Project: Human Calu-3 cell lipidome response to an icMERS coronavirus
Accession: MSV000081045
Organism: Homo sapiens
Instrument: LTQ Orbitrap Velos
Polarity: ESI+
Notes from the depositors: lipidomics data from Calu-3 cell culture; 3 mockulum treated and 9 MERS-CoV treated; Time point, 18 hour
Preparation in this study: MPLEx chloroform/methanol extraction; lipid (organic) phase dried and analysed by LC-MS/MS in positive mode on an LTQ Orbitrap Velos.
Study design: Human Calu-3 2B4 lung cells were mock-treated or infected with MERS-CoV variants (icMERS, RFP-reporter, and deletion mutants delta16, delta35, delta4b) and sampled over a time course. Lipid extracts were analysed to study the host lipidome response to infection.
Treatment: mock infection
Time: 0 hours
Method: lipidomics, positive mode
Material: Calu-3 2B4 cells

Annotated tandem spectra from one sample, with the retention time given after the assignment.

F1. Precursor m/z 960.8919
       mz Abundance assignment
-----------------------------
  95.0855        46  C7H11+
  97.1012        28  C7H13+
 109.1013        36  C8H13+
 111.1170        16  C8H15+
 121.1015        16  C9H13+
 123.1171        21  C9H15+
 135.1172        18 C10H15+
 137.1328        11 C10H17+
 149.1329        10 C11H17+
 239.2376        16 C16H31O+
 265.2533        29 C18H33O+
 349.3475        23 C24H45O+
 350.3508        12
 577.5204        81 C37H69O4+
 578.5241        81
 579.5291        19
 605.5523        29 C39H73O4+
 606.5552        30
 633.5833        16 C41H77O4+
 634.5868        17
 659.5989        20 C43H79O4+
 660.6021        25 C43H80O4+•
 661.6146        83 C43H81O4+
 662.6185       100
 663.6217        23
 687.6299        56 C45H83O4+
 688.6338        80 C45H84O4+•
 689.6384        21
ID: triacylglycerol; TG 58:2; C61H114O6; [M+NH4]+. Retention time: 73.03 min.

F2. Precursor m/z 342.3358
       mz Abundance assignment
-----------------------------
 270.3159         2
 314.3421        74 C20H44NO+ (loss of CO)
 324.3264        34 C21H42NO+ (loss of H2O)
 342.3370       100 precursor
ID: C21H44NO2+; most likely C21H43NO2 as [M+H]+. No structure assigned. Confidence 0.89. Retention time: 31.94 min.

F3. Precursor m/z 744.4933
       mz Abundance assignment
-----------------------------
 120.9663        19
 145.9981         7 C2H6NNaO3P+
 146.9820         5 C2H5NaO4P+
 164.0086        46 C2H8NNaO4P+
 184.0735        69
 185.0772         4
 279.2686        12 C19H35O+
 386.2437         5
 417.2383         4
 461.2073        21 C23H35NaO6P+
 581.4940        11
 603.4750        60 C39H64NaO3+
 621.4863         6
 701.4527       100 C39H67NaO7P+ (loss of C2H5N)
 744.4924        17 precursor
ID: The ion is C41H72NNaO7P+. Likely class: Glycerophospholipids. Confidence 0.96. Retention time: 53.24 min.

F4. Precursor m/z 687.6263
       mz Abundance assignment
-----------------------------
  91.0539         3
  93.0697        21   C7H9+
  95.0854       100  C7H11+
  97.0647         4
  97.1011        61  C7H13+
  99.0804         3
 107.0855        20  C8H11+
 109.1012        69  C8H13+
 111.0805         5 C7H11O+
 111.1168        27  C8H15+
 121.1013        49  C9H13+
 123.1169        33  C9H15+
 125.0963         3
 125.1327         4  C9H17+
 135.1170        47 C10H15+
 137.1327        13 C10H17+
 139.1120         4
 149.1327        24 C11H17+
 151.1484         7 C11H19+
 153.1277         4
 163.1483         9 C12H19+
 165.1640         6 C12H21+
 177.1641         4 C13H21+
 247.2425         9 C18H31+
 265.2530        12 C18H33O+
 331.3363         6 C24H43+
 349.3469        10 C24H45O+
 687.6292        22 precursor
ID: Ion formula probably C45H83O4+. Retention time: 73.17 min.

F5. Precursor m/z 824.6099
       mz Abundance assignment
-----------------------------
 184.0736       100 C5H15NO4P+
 203.1797         4
 397.3681        25 C25H49O3+
 683.5983        27 C45H79O4+
ID: Formula only (level 4): ion C47H87NO8P+; adduct uncertain. Retention time: 62.01 min.

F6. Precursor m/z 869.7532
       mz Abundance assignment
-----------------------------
  95.0855         2  C7H11+
 109.1012         2  C8H13+
 184.0737         2 C9H12O4+•
 239.2373         1 C16H31O+
 313.2531         3 C22H33O+
 314.2563         4
 551.5038         2
 563.5043         4
 565.5198         7
 566.5231         2
 573.4866         2
 577.5197         6
 578.5239         2
 579.5355         2
 585.4863         4 C36H66NaO4+
 586.4894         1
 587.5020         6
 588.5058         2
 591.5356        11
 592.5391         3
 599.5018         6 C37H68NaO4+
 600.5056         2
 601.5173         2
 605.5507         1
 613.5168        11 C38H70NaO4+
 614.5217         3
 627.5317         2 C39H72NaO4+
 869.7590       100 precursor
ID: C54H102NaO6+; most likely C54H102O6 as [M+Na]+. No structure assigned. Likely class: Glycerolipids. Confidence 0.92. Retention time: 71.60 min.

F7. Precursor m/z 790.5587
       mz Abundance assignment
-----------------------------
 146.9820         4
 184.0735       100 C5H15NO4P+
 185.0772        13
 350.3786        12 C24H48N+
ID: C42H81NO10P+; most likely C42H80NO10P as [M+H]+. No structure assigned. Likely class: Glycerophospholipids. Confidence 0.92. Retention time: 63.21 min.

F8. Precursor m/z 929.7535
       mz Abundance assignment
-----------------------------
  93.0697         1
  95.0854         2  C7H11+
  97.1010         1  C7H13+
 107.0853         1
 109.1012         2  C8H13+
 119.0858         1  C9H11+
 121.1012         1  C9H13+
 123.1169         1  C9H15+
 135.1167         1 C10H15+
 239.2383         1 C16H31O+
 265.2529         1 C18H33O+
 327.2308         1
 339.2892         2
 353.2455         2 C22H34NaO2+
 577.5193         7
 599.5021         6
 603.5350         4
 605.5431         1
 623.5038         1
 625.5188        12
 627.5329         1
 645.4869         3 C41H66NaO4+
 647.5018        18
 649.5149         1 C41H70NaO4+
 651.5351         4
 673.5168         9 C43H70NaO4+
 675.5320         1
 929.7574       100 precursor
ID: Ion formula probably C59H102NaO6+. Retention time: 70.64 min.

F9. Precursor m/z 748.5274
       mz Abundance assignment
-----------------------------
 184.0735       100 C5H15NO4P+
 185.0772        21
 186.0780         7
 359.2585        10 C23H35O3+
 390.2768         4 C20H41NO4P+
ID: The ion is C43H75NO7P+. Likely class: Glycerophospholipids. Confidence 0.96. Retention time: 53.43 min.

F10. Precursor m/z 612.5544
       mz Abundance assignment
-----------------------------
  95.0854         6  C7H11+
 109.1016         4  C8H13+
 135.1172         4
 149.0452         4
 221.0857         7
 264.2690        46 C18H34N+
 265.2520         4
 266.2851         6 C18H36N+
 283.2635       100 C18H35O2+
 284.2960         5 C18H38NO+
 285.0113         4
 311.2934         4
 313.2740        70 C19H37O3+
 324.3632        10 C22H46N+
 339.2899        60 C21H39O3+
 352.3941        17 C24H50N+
 355.0704        12
 356.0695         6
 357.0686        19
 370.3676        13 C23H48NO2+
 380.4250        10 C26H54N+
 398.3998        27 C25H52NO2+
 426.4305        15 C27H56NO2+
 440.4456         4
 468.4770         9 C30H62NO2+
 576.5683         4
 577.5190        38 C37H69O4+ (loss of H2O + NH3)
 594.5776        23
ID: The ion is C37H74NO5+. Likely class: Glycerolipids. Confidence 1.00. Retention time: 61.13 min.

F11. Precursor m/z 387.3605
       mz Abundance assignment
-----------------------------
  95.0855         4  C7H11+
 109.1009         4  C8H13+
 111.1167         3  C8H15+
 121.1008         3  C9H13+
 123.1168         2  C9H15+
 128.9537         5
 135.1174         2 C10H15+
 149.1328         5 C11H17+
 161.1338         3
 163.1484         3 C12H19+
 165.1275         2 C11H17O+
 175.1487         2 C13H19+
 179.1447         2
 201.1649         2 C15H21+
 205.1941         2 C15H25+
 219.2107         3 C16H27+
 221.1886         2
 233.1896         3 C16H25O+
 233.2267         4 C17H29+
 247.2442         2
 259.2416         4 C19H31+
 261.2215         2 C18H29O+
 273.2594         3 C20H33+
 275.2379         5 C19H31O+
 287.2731         9 C21H35+
 301.2894         4 C22H37+ (loss of C5H10O)
 369.3513         7 C27H45+ (loss of H2O)
 387.3627       100 precursor
ID: The ion is C27H47O+. Likely class: Steroids and steroid derivatives. Confidence 1.00. Retention time: 35.20 min.

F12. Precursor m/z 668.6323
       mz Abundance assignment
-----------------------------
 283.2982         5 C19H39O+
 311.3035         3
 352.3448         4
 353.3884         5
 369.3529       100 C27H45+
 610.9464        26
 633.4083         4
 649.8249        29
 650.6512        15
 651.5192         7
ID: Lipid: CE 18:1 (C45H78O2, [M+NH4]+). Retention time: 73.22 min.

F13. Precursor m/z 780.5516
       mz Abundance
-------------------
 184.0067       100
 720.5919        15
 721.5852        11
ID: The ion is C44H79NO8P+. Likely class: Glycerophospholipids. Confidence 0.92. Retention time: 49.40 min.

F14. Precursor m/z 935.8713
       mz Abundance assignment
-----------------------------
  95.0854        42  C7H11+
  96.0886        13
  97.1011        22  C7H13+
 109.1011        31  C8H13+
 110.1045        12
 111.1168        14  C8H15+
 121.1012        17  C9H13+
 123.1169        17  C9H15+
 124.1204         9
 135.1170        16 C10H15+
 265.2526        18 C18H33O+
 266.2558        19
 578.5234        22
 579.5261        26
 580.5298        20 C36H70NO4+
 604.5397        11
 605.5427        27
 606.5516        44
 607.5577        57
 608.5609        42 C38H74NO4+
 632.5694        19
 633.5745        52
 634.5816        79
 635.5888       100
 636.5916        85 C40H78NO4+
 660.6012        16
 661.6038        37
 662.6081        34 C42H80NO4+
ID: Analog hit: TG 56:1 | [M+NH4]+ | delta +0.9952 | +N -CH. So [M+NH4]+ of C58H111NO6. The link is tentative. Retention time: 72.56 min.

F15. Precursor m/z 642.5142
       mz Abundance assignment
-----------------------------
  97.1011         6  C7H13+
 111.1172         5  C8H15+
 117.0911        10 C6H13O2+
 131.0708         4 C6H11O3+
 133.0861       100 C6H13O3+
 177.1123        30 C8H17O4+
ID: C33H72NO10+; most likely C33H68O10 as [M+NH4]+. No structure assigned. Likely class: Organooxygen compounds. Confidence 0.99. Retention time: 24.31 min.
Possible structures for C33H68O10 [M+NH4]+ (probability): CCCCCCCCCCCCCCCOCCOCCOCCOCCOCCOCCOCCOCCOCCO 30%; CCCCCCCCC(C)CCCCCOCCOCCOCCOCCOCCOCCOCCOCCOCCO (in silico) 3%; not listed 67%

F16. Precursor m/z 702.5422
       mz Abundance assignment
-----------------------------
  95.0856         4
 184.0738         5 C5H15NO4P+
 265.2534         4
 266.2851         8 C18H36N+
 313.2746        28 C19H37O3+
 314.2782         5
 339.2902       100 C21H39O3+
 340.2936        21
 364.2621        19
 365.2652         3
 390.2780         4 C20H41NO4P+
ID: The ion is C39H77NO7P+. Likely class: Glycerophospholipids. Confidence 0.99. Retention time: 57.40 min.

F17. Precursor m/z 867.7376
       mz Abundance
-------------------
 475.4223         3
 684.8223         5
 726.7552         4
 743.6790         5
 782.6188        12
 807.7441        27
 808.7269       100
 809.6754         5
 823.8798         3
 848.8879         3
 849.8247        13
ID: The ion is C51H99N2O8+. This ion alone may not settle the call. Confidence 0.94. Retention time: 66.93 min.

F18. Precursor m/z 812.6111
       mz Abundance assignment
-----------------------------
 146.9821        26
 184.0735       100 C5H15NO4P+
 606.5546         9
 607.5587         4
 628.5363        15
 629.5399         7
 752.5291         5
ID: C46H87NO8P+; most likely C46H86NO8P as [M+H]+. No structure assigned. Likely class: Glycerophospholipids. Confidence 0.99. Retention time: 58.18 min.

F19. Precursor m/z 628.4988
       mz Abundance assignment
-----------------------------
  97.1009         6  C7H13+
 111.1166         4
 117.0911        10 C6H13O2+
 131.0706         3
 133.0861       100 C6H13O3+
 177.1123        28 C8H17O4+
 221.1389         3
 285.2797         3
 447.2249         7
 452.9760         5
 508.2763        11
 583.5179         8
ID: C32H70NO10+; most likely C32H66O10 as [M+NH4]+. No structure assigned. Likely class: Organooxygen compounds. Confidence 0.97. Retention time: 22.23 min.
Possible structures for C32H66O10 [M+NH4]+ (probability): CCCCCCCCCCCCCCOCCOCCOCCOCCOCCOCCOCCOCCOCCO 50%; not listed 50%
